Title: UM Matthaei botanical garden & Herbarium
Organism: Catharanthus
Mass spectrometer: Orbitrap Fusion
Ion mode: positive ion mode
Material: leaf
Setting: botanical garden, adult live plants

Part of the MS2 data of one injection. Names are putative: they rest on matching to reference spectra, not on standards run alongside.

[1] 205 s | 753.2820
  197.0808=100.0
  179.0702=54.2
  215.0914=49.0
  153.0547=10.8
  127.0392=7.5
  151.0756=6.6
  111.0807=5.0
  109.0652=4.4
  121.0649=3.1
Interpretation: The ion is C32H49O20+. Estimated probability 0.96.
Ranked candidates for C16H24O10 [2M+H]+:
loganic acid, CC1C(O)CC2C(C(=O)O)=COC(OC3OC(CO)C(O)C(O)C3O)C21 0.30
Adoxosidic acid, O=C(O)C1=COC(OC2OC(CO)C(O)C(O)C2O)C2C(CO)CCC12 0.15
not listed 0.55

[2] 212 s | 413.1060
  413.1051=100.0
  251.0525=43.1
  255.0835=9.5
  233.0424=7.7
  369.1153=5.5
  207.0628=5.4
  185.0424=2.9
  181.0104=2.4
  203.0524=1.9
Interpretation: [M+Na]+ of Secologanoside 7-methyl ester (C16H22O11); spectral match. C=CC1C(OC2OC(CO)C(O)C(O)C2O)OC=C(C(=O)O)C1CC(=O)O No standard was run, so an isomer is possible.

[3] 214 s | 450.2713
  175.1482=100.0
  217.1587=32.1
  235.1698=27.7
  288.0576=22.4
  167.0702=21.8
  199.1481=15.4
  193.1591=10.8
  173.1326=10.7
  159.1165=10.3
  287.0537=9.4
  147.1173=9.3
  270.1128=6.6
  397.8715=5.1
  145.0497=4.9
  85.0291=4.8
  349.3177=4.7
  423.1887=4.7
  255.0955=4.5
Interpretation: Likely formula C21H36O9 ([M+NH4]+, ion C21H40NO9+). Estimated probability 0.94.

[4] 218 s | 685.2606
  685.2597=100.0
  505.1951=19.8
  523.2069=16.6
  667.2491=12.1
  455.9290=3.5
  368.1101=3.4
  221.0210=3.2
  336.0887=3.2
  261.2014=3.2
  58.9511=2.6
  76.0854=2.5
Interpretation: Formula C32H39F3N2O11 ([M+H]+), rings plus double bonds: 13. No structure assigned.

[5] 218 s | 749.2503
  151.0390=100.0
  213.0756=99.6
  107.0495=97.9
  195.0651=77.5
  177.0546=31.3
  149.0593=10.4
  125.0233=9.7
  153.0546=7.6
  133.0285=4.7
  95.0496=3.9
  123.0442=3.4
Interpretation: Ion formula probably C32H45O20+. Estimated probability 0.81.
Ranked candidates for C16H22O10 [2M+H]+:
Secologanate, C=CC1C(OC2OC(CO)C(O)C(O)C2O)OC=C(C(=O)O)C1CC=O 0.14
Secologanic acid, C=CC1C(OC2OC(CO)C(O)C(O)C2O)OC=C2C(=O)OC(O)CC21 0.10
not listed 0.76

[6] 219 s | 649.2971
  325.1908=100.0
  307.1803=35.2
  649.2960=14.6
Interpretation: The ion is C32H45N2O12+. Class: Indoles and derivatives. Estimated probability 0.93.

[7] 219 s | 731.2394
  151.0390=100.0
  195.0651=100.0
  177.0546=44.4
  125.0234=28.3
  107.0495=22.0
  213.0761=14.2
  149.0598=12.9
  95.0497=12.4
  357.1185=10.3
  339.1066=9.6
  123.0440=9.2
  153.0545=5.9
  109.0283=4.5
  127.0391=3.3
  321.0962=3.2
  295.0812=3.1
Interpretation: Ion formula probably C32H43O19+. Estimated probability 0.87.

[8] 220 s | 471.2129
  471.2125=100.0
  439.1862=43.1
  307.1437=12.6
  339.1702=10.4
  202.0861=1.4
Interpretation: Likely formula C25H30N2O7 ([M+H]+, ion C25H31N2O7+). Class: Strychnos alkaloids. Estimated probability 0.99.
Ranked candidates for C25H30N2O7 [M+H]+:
CC=C1CN2CCC34C(=C(C(=O)OC)C1CC23)Nc1c(OC2OCC(O)C(O)C2O)cccc14 0.16
not listed 0.84

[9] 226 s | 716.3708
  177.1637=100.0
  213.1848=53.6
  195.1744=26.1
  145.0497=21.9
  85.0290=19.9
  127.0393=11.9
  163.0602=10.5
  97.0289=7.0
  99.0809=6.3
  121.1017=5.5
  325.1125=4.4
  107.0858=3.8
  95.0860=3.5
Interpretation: Likely formula C31H54O17 ([M+NH4]+, ion C31H58NO17+). Estimated probability 0.99.

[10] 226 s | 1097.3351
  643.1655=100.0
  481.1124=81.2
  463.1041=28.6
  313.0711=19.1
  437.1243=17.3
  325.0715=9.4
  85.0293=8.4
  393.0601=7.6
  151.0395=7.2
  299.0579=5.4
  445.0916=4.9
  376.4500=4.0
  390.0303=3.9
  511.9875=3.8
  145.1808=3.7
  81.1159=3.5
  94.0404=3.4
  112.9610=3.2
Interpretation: Unknown.

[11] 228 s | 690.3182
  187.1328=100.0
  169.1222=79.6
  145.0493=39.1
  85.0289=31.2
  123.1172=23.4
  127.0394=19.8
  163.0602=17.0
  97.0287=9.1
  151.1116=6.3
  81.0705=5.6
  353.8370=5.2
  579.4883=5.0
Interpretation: Likely formula C28H48O18 ([M+NH4]+, ion C28H52NO18+). Estimated probability 0.96.

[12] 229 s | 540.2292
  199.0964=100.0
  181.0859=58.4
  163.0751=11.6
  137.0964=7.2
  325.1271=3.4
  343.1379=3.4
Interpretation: The ion is C22H38NO14+. Estimated probability 1.00.
